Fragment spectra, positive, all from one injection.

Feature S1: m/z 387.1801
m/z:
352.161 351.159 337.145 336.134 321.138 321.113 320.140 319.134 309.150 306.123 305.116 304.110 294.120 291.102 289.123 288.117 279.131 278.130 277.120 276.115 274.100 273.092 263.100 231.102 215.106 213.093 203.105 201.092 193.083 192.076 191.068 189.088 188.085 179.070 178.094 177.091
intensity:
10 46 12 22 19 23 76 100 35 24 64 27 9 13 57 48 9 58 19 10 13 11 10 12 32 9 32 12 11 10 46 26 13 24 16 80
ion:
- [C22H23O4+ loss of 2 H2O] - [C21H20O4+•] - - [C21H20O3+•] [C21H19O3+ loss of CH8O3] - - [C20H17O3+ loss of C2H10O3] [C20H16O3+•] - [C19H15O3+ loss of C3H12O3] [C20H17O2+ loss of C2H10O4] - - [C19H18O2+•] - - [C19H14O2+•] [C19H13O2+] - [C14H15O3+] [C14H15O2+] - - [C13H13O2+] - - - - - [C10H11O3+] - [C11H13O2+]
Which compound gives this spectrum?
Ion C22H27O6+, likely [M+H]+ of C22H26O6; structure open. Retention 5.2 min.
Chance of each structure for C22H26O6 [M+H]+: Arctigenin methyl ether, COc1ccc(CC2COC(=O)C2Cc2ccc(OC)c(OC)c2)cc1OC, p=0.10 | none of these, p=0.90

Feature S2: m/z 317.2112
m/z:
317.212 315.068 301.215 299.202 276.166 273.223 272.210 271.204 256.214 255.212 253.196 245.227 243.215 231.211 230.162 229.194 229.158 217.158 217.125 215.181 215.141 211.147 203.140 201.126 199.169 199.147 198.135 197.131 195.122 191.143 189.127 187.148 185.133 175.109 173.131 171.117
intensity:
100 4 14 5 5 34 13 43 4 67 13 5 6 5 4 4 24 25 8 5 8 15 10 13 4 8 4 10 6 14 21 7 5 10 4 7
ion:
[C20H29O3+ (precursor)] - - - - - - [C19H27O+ loss of CH2O2] - [C19H27+ loss of CH2O3] [C19H25+ loss of CH2O2 + H2O] [C18H29+ loss of C2O3] - [C17H27+ loss of C3H2O3] - [C17H25+ loss of C3H4O3] [C16H21O+ loss of C4H8O2] [C15H21O+] - - - [C16H19+] - [C14H17O+] [C12H23O2+] [C15H19+] - - - [C13H19O+] [C13H17O+] [C14H19+] - - - [C13H15+]
Which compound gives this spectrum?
The ion is C20H29O3+. Retention 6.5 min.

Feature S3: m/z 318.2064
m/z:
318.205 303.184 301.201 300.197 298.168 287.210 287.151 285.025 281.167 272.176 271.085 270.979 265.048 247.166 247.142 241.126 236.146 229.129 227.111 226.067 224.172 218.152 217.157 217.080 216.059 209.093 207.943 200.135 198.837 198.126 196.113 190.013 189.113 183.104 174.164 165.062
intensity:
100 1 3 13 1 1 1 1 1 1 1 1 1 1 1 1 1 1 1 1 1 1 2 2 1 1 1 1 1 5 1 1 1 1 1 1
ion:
[C19H28NO3+ (precursor)] - - [C19H26NO2+ loss of H2O] - - - - - - - - - - - - - - - - - - - - - - - - - - - - - - - -
Best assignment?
The ion is C19H28NO3+. Retention 3.4 min.

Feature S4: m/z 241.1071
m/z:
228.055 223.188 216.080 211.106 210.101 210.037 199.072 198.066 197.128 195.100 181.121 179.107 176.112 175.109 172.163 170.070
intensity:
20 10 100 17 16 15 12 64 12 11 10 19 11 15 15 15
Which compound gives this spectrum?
Not annotated. Retention 3.5 min.

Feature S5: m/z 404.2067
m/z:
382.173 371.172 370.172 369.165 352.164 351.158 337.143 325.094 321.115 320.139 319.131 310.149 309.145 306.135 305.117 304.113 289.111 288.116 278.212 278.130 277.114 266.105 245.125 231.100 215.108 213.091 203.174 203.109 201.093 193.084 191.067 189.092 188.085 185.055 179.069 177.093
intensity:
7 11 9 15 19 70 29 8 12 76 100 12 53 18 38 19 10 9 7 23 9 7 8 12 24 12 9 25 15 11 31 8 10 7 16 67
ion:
- [C21H25NO5+•] - - - [C22H23O4+ loss of 2 H2O + NH3] [C21H21O4+ loss of CH9NO2] - - [C21H20O3+•] [C21H19O3+ loss of CH11NO3] - - [C16H20NO5+ loss of C6H10O] [C20H17O3+ loss of C2H13NO3] - - - - [C19H18O2+•] - - - [C14H15O3+] - [C14H13O2+] - - - - - - - - [C10H11O3+] -
Annotation?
Ion C22H30NO6+, likely [M+NH4]+ of C22H26O6; structure open. Retention 5.2 min.
Chance of each structure for C22H26O6 [M+NH4]+: Arctigenin methyl ether, COc1ccc(CC2COC(=O)C2Cc2ccc(OC)c(OC)c2)cc1OC, p=0.16 | none of these, p=0.84

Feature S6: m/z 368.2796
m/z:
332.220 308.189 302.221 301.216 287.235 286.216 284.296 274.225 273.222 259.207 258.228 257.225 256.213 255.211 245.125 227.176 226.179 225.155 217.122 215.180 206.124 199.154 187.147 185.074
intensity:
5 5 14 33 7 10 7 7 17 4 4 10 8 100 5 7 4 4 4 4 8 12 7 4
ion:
- - - [C20H29O2+ loss of CH9NO2] [C20H31O+ loss of CH7NO3] [C19H28NO+ loss of C2H10O3] [C18H38NO+ loss of C3O3] - [C19H29O+ loss of C2H9NO3] [C18H27O+] - - - [C19H27+] - - [C13H24NO2+] - - - - - - -
What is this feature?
The ion is C21H38NO4+. Retention 6.7 min.

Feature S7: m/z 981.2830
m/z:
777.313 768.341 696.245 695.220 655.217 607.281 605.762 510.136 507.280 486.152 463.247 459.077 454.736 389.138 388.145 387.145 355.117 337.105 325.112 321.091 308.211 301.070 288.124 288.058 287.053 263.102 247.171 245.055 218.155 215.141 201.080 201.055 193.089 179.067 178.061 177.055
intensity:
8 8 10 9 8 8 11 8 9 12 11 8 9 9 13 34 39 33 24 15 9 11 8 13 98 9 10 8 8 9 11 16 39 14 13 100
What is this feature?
No annotation. Retention 5.3 min.

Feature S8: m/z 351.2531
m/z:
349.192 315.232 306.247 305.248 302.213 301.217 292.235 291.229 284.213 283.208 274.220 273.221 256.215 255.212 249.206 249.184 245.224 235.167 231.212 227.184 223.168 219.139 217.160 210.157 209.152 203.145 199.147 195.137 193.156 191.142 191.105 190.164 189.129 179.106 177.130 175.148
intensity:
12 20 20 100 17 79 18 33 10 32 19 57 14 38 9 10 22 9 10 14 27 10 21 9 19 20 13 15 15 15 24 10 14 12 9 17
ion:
- [C21H31O2+ loss of 2 H2O] - [C20H33O2+ loss of CH2O2] - [C20H29O2+ loss of CH6O2] - - - - - [C19H29O+ loss of C2H6O3] - - [C13H29O4+] [C16H25O2+] - - - - [C14H23O2+] - [C15H21O+] - - - - [C12H19O2+] - [C13H19O+] - - - [C11H15O2+] - [C13H19+]
Annotation?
The ion is C21H35O4+. Retention 7.0 min.

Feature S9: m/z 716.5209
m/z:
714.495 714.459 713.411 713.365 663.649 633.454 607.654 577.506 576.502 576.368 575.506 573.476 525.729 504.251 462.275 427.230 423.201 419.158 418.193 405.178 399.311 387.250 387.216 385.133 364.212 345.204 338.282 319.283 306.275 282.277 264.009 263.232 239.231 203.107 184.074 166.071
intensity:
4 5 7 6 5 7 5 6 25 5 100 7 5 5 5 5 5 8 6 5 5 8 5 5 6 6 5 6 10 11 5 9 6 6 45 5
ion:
- - - - - - - - - - [C37H67O4+] - - - - - - - - - [C23H43O5+] [C17H40O7P+] [C23H31O5+] - [C20H30NO5+] [C14H34O7P+] [C17H41NO3P+] [C18H39O4+] - - - - - [C13H15O2+] [C5H15NO4P+] [C5H12NO5+]
What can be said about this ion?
The ion is C39H75NO8P+. Class: Glycerophospholipids. Retention 7.6 min.

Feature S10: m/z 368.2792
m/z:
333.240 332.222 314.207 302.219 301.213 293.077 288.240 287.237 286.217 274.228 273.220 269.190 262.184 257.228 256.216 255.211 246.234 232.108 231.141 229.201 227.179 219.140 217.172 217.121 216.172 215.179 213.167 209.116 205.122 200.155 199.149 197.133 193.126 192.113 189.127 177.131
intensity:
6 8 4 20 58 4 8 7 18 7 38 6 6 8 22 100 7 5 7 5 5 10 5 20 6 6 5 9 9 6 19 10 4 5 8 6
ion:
- - - - - - - [C20H31O+ loss of CH7NO3] [C19H28NO+ loss of C2H10O3] - [C19H29O+ loss of C2H9NO3] [C19H25O+ loss of C2H13NO3] - - - [C19H27+] - - - - - - - - - - - - - - - [C15H17+] - - [C13H17O+] -
Identity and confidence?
Ion C21H38NO4+, likely [M+NH4]+ of C21H34O4; structure open. Retention 6.7 min.

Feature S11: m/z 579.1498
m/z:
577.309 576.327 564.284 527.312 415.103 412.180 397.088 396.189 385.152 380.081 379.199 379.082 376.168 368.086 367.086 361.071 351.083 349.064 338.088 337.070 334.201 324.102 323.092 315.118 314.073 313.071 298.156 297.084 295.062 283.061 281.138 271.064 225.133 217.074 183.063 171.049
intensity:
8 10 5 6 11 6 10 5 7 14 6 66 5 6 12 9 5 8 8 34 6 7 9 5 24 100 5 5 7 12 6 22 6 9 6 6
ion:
- - - - [C21H19O9+] - - - - - - [C21H15O7+] - - - [C21H13O6+] - - - [C19H13O6+] - - [C19H15O5+] [C25H15+] - [C17H13O6+] - - - - - - - - - [C4H11O7+]
Annotation?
The ion is C30H27O12+. Class: Flavonoids. Retention 4.4 min.
Chance of each structure for C30H26O12 [M+H]+: Vitexin 2''-O-p-coumarate, O=C(C=Cc1ccc(O)cc1)OC1C(c2c(O)cc(O)c3c(=O)cc(-c4ccc(O)cc4)oc23)OC(CO)C(O)C1O, p=0.15 | none of these, p=0.85

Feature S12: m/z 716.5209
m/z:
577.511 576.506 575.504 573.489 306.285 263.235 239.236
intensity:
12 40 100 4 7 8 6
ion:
- - [C37H67O4+] [C37H65O4+] - - [C16H31O+]
What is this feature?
PE 34:2, C39H74NO8P, [M+H]+; phosphatidylethanolamine by its class-specific fragments. Only the total of carbons and double bonds is known. Retention 7.7 min.

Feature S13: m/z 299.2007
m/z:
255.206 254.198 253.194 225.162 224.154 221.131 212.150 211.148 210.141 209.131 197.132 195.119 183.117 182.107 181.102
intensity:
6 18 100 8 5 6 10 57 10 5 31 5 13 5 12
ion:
- - [C19H25+ loss of CH2O2] - - - - [C16H19+ loss of C4H8O2] [C16H18+•] - [C15H17+] - [C14H15+] - [C14H13+]
Annotation?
The ion is C20H27O2+. Retention 6.2 min.

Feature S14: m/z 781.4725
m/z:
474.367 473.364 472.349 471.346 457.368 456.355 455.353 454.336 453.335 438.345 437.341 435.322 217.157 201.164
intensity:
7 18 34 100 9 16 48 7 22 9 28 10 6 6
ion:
- [C30H49O4+] - [C30H47O4+] [C30H49O3+] - [C30H47O3+] - [C30H45O3+] - [C30H45O2+] - - [C15H21+]
Annotation?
Ion C42H69O13+, likely [M+H]+ of C42H68O13; structure open. Retention 4.6 min.

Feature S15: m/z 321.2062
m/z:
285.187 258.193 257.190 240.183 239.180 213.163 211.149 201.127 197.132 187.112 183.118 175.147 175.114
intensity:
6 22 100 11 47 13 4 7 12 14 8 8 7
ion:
- - [C18H25O+ loss of CH2O2 + H2O] - [C18H23+ loss of CH6O4] [C16H21+] [C16H19+] [C14H17O+] - [C13H15O+] - [C13H19+] -
Identity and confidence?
Ion C19H29O4+, likely [M+H]+ of C19H28O4; structure open. Retention 4.4 min.

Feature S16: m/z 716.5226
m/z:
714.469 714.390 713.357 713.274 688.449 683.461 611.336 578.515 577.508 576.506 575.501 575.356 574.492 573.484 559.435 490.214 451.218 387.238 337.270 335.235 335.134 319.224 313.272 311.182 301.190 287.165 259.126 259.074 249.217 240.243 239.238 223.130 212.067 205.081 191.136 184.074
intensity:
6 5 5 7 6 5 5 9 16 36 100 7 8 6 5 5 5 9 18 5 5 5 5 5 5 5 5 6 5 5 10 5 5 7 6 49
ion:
- - - - - - - [C36H68NO4+] - - [C37H67O4+] - - [C37H65O4+] - - - - - [C17H36O4P+] - - [C19H37O3+] - - - - [C11H16O5P+] - - [C16H31O+] - - - - [C5H15NO4P+]
What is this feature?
The ion is C39H75NO8P+. Class: Glycerophospholipids. Retention 7.6 min.

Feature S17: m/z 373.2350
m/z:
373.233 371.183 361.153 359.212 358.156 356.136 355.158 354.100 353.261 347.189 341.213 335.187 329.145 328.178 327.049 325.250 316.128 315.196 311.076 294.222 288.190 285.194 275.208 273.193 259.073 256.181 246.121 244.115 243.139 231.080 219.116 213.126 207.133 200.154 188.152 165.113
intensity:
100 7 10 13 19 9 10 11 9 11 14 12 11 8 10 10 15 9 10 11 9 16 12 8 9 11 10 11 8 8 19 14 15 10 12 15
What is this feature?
No confident match or formula. Retention 6.6 min.

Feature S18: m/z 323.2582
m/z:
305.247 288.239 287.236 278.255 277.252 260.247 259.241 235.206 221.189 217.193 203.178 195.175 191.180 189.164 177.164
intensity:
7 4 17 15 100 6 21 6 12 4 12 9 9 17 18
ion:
[C20H33O2+ loss of H2O] - [C20H31O+ loss of 2 H2O] - [C19H33O+ loss of CH2O2] - [C19H31+ loss of CH2O2 + H2O] [C16H27O+ loss of C4H8O2] [C15H25O+] - - [C13H23O+] [C14H23+] [C14H21+] [C13H21+]
Best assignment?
The ion is C20H35O3+. Retention 6.2 min.

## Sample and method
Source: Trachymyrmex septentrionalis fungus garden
Acquired on: maXis
Study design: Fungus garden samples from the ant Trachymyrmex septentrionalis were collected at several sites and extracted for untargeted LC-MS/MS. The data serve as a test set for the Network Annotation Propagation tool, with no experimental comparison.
Method: C18 reversed phase, ESI, maXis Q-TOF
Extract: dichloromethane/methanol
Material: fungus garden
Project: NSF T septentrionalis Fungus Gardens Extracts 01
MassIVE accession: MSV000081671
